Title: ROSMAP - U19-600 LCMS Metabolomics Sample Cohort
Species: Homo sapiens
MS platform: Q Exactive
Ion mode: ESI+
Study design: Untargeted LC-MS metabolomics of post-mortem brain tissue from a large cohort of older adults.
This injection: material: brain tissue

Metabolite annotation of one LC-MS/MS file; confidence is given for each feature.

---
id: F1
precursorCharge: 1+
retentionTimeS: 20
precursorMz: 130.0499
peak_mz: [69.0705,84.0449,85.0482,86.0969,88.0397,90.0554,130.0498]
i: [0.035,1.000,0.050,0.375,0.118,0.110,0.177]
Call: Ion formula C5H8NO3+; adduct and structure open. Class: Carboxylic acids and derivatives. May be an in-source fragment. Confidence 1.00.
Peaks:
130.0498 = C5H8NO3+ (precursor)
88.0397 = C3H6NO2+
84.0449 = C4H6NO+

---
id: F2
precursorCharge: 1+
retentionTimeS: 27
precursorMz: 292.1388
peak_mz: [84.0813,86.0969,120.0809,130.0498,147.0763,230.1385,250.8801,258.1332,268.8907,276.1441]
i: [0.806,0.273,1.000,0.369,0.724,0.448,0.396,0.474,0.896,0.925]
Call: Ion formula C12H22NO7+; adduct and structure open. Confidence 0.92.
Peaks:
230.1385 = C11H20NO4+
130.0498 = C5H8NO3+
120.0809 = C8H10N+
86.0969 = C5H12N+
84.0813 = C5H10N+

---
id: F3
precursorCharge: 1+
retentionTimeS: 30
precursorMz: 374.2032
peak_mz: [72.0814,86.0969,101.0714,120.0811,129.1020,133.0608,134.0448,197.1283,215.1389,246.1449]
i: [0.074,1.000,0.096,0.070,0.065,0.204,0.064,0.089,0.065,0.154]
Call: Ion C15H28N5O6+, likely [M+H]+ of C15H27N5O6; structure open. Confidence 0.94.
Peaks:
246.1449 = C10H20N3O4+
215.1389 = C10H19N2O3+
197.1283 = C10H17N2O2+
134.0448 = C4H8NO4+
133.0608 = C4H9N2O3+
129.1020 = C6H13N2O+
120.0811 = C8H10N+
101.0714 = C4H9N2O+
86.0969 = C5H12N+
72.0814 = C4H10N+

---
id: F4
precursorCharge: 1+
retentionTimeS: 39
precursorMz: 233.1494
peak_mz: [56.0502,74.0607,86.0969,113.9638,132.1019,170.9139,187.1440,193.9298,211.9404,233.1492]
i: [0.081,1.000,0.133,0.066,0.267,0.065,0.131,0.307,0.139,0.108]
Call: Ion C10H21N2O4+, likely [M+H]+ of C10H20N2O4; structure open. Class: Carboxylic acids and derivatives. Confidence 0.99.
Peaks:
233.1492 = C10H21N2O4+ (precursor)
187.1440 = C9H19N2O2+
132.1019 = C6H14NO2+
86.0969 = C5H12N+
74.0607 = C3H8NO+
56.0502 = C3H6N+
Candidates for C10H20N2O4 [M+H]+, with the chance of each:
0.18 Threonylleucine, CC(C)CC(NC(=O)C(N)C(C)O)C(=O)O
0.05 Thr-Ile, CCC(C)C(NC(=O)C(N)C(C)O)C(=O)O
0.77 other

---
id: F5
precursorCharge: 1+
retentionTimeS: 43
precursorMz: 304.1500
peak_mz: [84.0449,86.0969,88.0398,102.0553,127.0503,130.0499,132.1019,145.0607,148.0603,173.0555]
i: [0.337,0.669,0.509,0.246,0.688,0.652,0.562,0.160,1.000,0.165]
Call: Ion C12H22N3O6+, likely [M+H]+ of C12H21N3O6; structure open. Confidence 1.00.
Peaks:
173.0555 = C6H9N2O4+
148.0603 = C5H10NO4+
145.0607 = C5H9N2O3+
132.1019 = C6H14NO2+
130.0499 = C5H8NO3+
127.0503 = C5H7N2O2+
102.0553 = C4H8NO2+
88.0398 = C3H6NO2+
86.0969 = C5H12N+
84.0449 = C4H6NO+
Candidates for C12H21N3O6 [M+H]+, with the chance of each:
0.12 Gly-Asp-Ile, CCC(C)C(NC(=O)C(CC(=O)O)NC(=O)CN)C(=O)O
0.07 Gly-Asp-Leu, CC(C)CC(NC(=O)C(CC(=O)O)NC(=O)CN)C(=O)O
0.81 other

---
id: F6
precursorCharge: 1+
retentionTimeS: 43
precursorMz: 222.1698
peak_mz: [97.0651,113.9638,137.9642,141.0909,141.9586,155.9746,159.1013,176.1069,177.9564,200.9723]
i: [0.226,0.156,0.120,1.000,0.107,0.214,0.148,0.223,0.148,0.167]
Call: Ion C10H24NO4+, likely [M+NH4]+ of C10H20O4; structure open. Confidence 0.98.
Peaks:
159.1013 = C8H15O3+
141.0909 = C8H13O2+
97.0651 = C6H9O+

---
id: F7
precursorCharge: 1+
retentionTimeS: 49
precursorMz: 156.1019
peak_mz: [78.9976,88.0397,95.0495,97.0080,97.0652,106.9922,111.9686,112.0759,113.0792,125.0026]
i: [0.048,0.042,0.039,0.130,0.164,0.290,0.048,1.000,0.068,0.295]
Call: Ion formula C8H14NO2+; adduct and structure open. Confidence 0.97.
Peaks:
112.0759 = C6H10NO+
97.0652 = C6H9O+
88.0397 = C3H6NO2+
Candidates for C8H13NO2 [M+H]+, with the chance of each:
0.07 2-(7-oxoazepan-2-yl)acetaldehyde, O=CCC1CCCCC(=O)N1
0.04 2-[(2S,4S)-4-methyl-6-oxopiperidin-2-yl]acetaldehyde, CC1CC(=O)NC(CC=O)C1
0.89 other

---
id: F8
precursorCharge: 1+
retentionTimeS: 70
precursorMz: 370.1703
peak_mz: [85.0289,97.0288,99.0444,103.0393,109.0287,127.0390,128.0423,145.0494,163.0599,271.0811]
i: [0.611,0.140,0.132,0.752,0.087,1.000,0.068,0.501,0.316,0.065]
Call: Ion C14H28NO10+, likely [M+NH4]+ of C14H24O10; structure open. Class: Saccharolipids. Confidence 1.00.
Peaks:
271.0811 = C12H15O7+
163.0599 = C6H11O5+
145.0494 = C6H9O4+
127.0390 = C6H7O3+
109.0287 = C6H5O2+
103.0393 = C4H7O3+
99.0444 = C5H7O2+
97.0288 = C5H5O2+
85.0289 = C4H5O2+
Candidates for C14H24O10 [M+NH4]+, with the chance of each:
0.23 CCOC1OC(COC(=O)CC(C)(O)CC(=O)O)C(O)C(O)C1O
0.07 CCOC1OC(CO)C(OC(=O)CC(C)(O)CC(=O)O)C(O)C1O
0.70 other

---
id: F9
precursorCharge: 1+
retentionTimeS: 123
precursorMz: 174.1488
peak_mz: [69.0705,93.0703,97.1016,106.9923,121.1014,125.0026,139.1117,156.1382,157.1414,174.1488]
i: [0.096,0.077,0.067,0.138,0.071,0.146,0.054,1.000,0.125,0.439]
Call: Ion C9H20NO2+, likely [M+H]+ of C9H19NO2; structure open. Confidence 0.81.
Peaks:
174.1488 = C9H20NO2+ (precursor)
156.1382 = C9H18NO+
139.1117 = C9H15O+
121.1014 = C9H13+
97.1016 = C7H13+
93.0703 = C7H9+
69.0705 = C5H9+
Candidates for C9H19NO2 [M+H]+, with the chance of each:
0.23 9-aminononanoic acid, NCCCCCCCCC(=O)O
0.77 other

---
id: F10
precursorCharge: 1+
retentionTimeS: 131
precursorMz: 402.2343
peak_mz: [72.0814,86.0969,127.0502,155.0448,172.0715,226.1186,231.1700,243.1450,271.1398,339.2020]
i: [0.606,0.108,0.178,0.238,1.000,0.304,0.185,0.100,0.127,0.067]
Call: Ion C17H32N5O6+, likely [M+H]+ of C17H31N5O6; structure open. Confidence 0.98.
Peaks:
271.1398 = C11H19N4O4+
243.1450 = C10H19N4O3+
231.1700 = C11H23N2O3+
226.1186 = C10H16N3O3+
172.0715 = C6H10N3O3+
155.0448 = C6H7N2O3+
127.0502 = C5H7N2O2+
86.0969 = C5H12N+
72.0814 = C4H10N+
Candidates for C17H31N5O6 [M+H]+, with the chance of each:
0.09 CC(C)CC(NC(=O)C(NC(=O)C(CC(N)=O)NC(=O)CN)C(C)C)C(=O)O (in silico)
0.03 CCC(C)C(NC(=O)C(NC(=O)C(CC(N)=O)NC(=O)CN)C(C)C)C(=O)O (in silico)
0.88 other

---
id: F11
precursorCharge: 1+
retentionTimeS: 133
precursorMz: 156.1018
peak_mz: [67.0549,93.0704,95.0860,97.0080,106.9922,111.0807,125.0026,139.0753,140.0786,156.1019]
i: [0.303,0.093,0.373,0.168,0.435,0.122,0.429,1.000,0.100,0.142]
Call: Ion formula C8H14NO2+; adduct and structure open. Confidence 0.98.
Peaks:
156.1019 = C8H14NO2+ (precursor)
139.0753 = C8H11O2+
111.0807 = C7H11O+
95.0860 = C7H11+
93.0704 = C7H9+
67.0549 = C5H7+

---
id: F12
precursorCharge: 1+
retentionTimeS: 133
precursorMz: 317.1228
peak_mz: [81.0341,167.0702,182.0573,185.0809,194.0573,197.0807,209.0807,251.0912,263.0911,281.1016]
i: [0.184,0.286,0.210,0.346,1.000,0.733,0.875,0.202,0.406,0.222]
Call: Ion C14H21O8+, likely [M+H]+ of C14H20O8; structure open. Confidence 0.97.
Peaks:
281.1016 = C14H17O6+
263.0911 = C14H15O5+
251.0912 = C13H15O5+
209.0807 = C11H13O4+
197.0807 = C10H13O4+
194.0573 = C10H10O4+•
185.0809 = C9H13O4+
182.0573 = C9H10O4+•
167.0702 = C9H11O3+
81.0341 = C5H5O+

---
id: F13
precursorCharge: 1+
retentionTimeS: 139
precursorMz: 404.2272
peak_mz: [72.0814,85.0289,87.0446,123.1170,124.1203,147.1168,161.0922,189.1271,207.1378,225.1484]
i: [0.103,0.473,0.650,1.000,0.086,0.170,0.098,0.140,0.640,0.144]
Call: Ion C19H34NO8+, likely [M+NH4]+ of C19H30O8; structure open. Class: Prenol lipids. Confidence 0.97.
Peaks:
225.1484 = C13H21O3+
207.1378 = C13H19O2+
189.1271 = C13H17O+
147.1168 = C11H15+
123.1170 = C9H15+
87.0446 = C4H7O2+
85.0289 = C4H5O2+
Candidates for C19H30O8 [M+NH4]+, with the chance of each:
0.23 CC(=O)C=C(O)C1=C(C)CC(OC2OC(CO)C(O)C(O)C2O)CC1(C)C
0.77 other

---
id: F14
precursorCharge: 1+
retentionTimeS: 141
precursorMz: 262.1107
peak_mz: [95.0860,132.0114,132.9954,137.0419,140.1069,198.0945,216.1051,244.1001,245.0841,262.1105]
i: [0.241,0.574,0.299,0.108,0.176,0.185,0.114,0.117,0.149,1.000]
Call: Ion C11H20NO4S+, likely [M+H]+ of C11H19NO4S; structure open. Class: Carboxylic acids and derivatives. Confidence 0.91.
Peaks:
262.1105 = C11H20NO4S+ (precursor)
245.0841 = C11H17O4S+
244.1001 = C11H18NO3S+
216.1051 = C10H18NO2S+
198.0945 = C10H16NOS+
140.1069 = C8H14NO+
137.0419 = C8H9S+
132.9954 = C4H5O3S+
132.0114 = C4H6NO2S+
95.0860 = C7H11+
Candidates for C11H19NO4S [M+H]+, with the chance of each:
0.18 O=C(O)CCCCCCC1NC(C(=O)O)CS1 (in silico)
0.82 other

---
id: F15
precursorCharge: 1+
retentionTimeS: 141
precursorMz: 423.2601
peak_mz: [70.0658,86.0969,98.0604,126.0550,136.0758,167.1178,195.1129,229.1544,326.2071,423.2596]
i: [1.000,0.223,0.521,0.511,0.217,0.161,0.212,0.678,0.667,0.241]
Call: Ion C21H35N4O5+, likely [M+H]+ of C21H34N4O5; structure open. Class: Polypeptides. Confidence 0.97.
Peaks:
423.2596 = C21H35N4O5+ (precursor)
326.2071 = C16H28N3O4+
229.1544 = C11H21N2O3+
195.1129 = C10H15N2O2+
167.1178 = C9H15N2O+
136.0758 = C8H10NO+
126.0550 = C6H8NO2+
98.0604 = C5H8NO+
86.0969 = C5H12N+
70.0658 = C4H8N+
Candidates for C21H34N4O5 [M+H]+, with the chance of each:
0.09 CC(C)CC(NC(=O)C1CCCN1C(=O)C1CCCN1C(=O)C1CCCN1)C(=O)O (in silico)
0.09 CCC(C)C(NC(=O)C1CCCN1C(=O)C1CCCN1C(=O)C1CCCN1)C(=O)O (in silico)
0.82 other

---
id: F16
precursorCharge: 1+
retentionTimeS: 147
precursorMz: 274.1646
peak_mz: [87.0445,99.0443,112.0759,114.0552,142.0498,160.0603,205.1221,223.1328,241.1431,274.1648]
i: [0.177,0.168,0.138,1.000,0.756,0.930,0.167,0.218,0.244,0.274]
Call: Ion C13H24NO5+, likely [M+H]+ of C13H23NO5; structure open. Class: Carboxylic acids and derivatives. Confidence 0.94.
Peaks:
274.1648 = C13H24NO5+ (precursor)
160.0603 = C6H10NO4+
142.0498 = C6H8NO3+
114.0552 = C5H8NO2+
112.0759 = C6H10NO+
99.0443 = C5H7O2+
87.0445 = C4H7O2+
Candidates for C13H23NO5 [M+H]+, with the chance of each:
0.21 CCCCCC(=O)CC(NCCCC(=O)O)C(=O)O (in silico)
0.79 other

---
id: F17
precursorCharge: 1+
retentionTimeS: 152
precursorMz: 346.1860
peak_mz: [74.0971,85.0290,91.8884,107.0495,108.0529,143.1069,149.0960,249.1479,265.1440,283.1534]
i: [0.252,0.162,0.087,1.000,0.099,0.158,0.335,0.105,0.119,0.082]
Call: Ion formula C16H28NO7+; adduct and structure open. Confidence 1.00.
Peaks:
265.1440 = C15H21O4+
149.0960 = C10H13O+
143.1069 = C8H15O2+
107.0495 = C7H7O+
85.0290 = C4H5O2+

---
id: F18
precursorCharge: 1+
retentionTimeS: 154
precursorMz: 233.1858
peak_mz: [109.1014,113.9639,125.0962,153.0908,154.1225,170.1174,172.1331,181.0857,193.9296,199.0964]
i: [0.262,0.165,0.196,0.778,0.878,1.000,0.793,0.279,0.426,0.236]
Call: Ion formula C11H25N2O3+; adduct and structure open. Another ion of the same compound would help confirm this. Confidence 0.93.
Peaks:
172.1331 = C9H18NO2+
170.1174 = C9H16NO2+
154.1225 = C9H16NO+
125.0962 = C8H13O+
109.1014 = C8H13+

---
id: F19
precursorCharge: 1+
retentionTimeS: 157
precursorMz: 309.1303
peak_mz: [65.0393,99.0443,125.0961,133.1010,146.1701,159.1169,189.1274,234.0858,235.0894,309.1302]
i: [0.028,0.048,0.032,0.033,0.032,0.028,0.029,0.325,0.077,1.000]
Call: Ion C14H22NaO6+, likely [M+Na]+ of C14H22O6; structure open. Confidence 0.95.
Peaks:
309.1302 = C14H22NaO6+ (precursor)
234.0858 = C11H15NaO4+•
189.1274 = C13H17O+
159.1169 = C12H15+
133.1010 = C10H13+
125.0961 = C8H13O+
99.0443 = C5H7O2+
65.0393 = C5H5+
Candidates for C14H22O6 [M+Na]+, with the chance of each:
0.50 COc1cc(CCCO)cc(OC)c1OC(CO)CO
0.50 other

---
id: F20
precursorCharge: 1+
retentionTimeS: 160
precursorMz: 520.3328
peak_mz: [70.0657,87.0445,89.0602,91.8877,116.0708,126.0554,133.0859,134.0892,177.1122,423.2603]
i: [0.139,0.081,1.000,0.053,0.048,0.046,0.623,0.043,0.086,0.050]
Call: Ion formula C22H50NO12+; adduct and structure open. Class: Organooxygen compounds. Confidence 0.98.
Peaks:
423.2603 = C20H39O9+
177.1122 = C8H17O4+
133.0859 = C6H13O3+
89.0602 = C4H9O2+
87.0445 = C4H7O2+
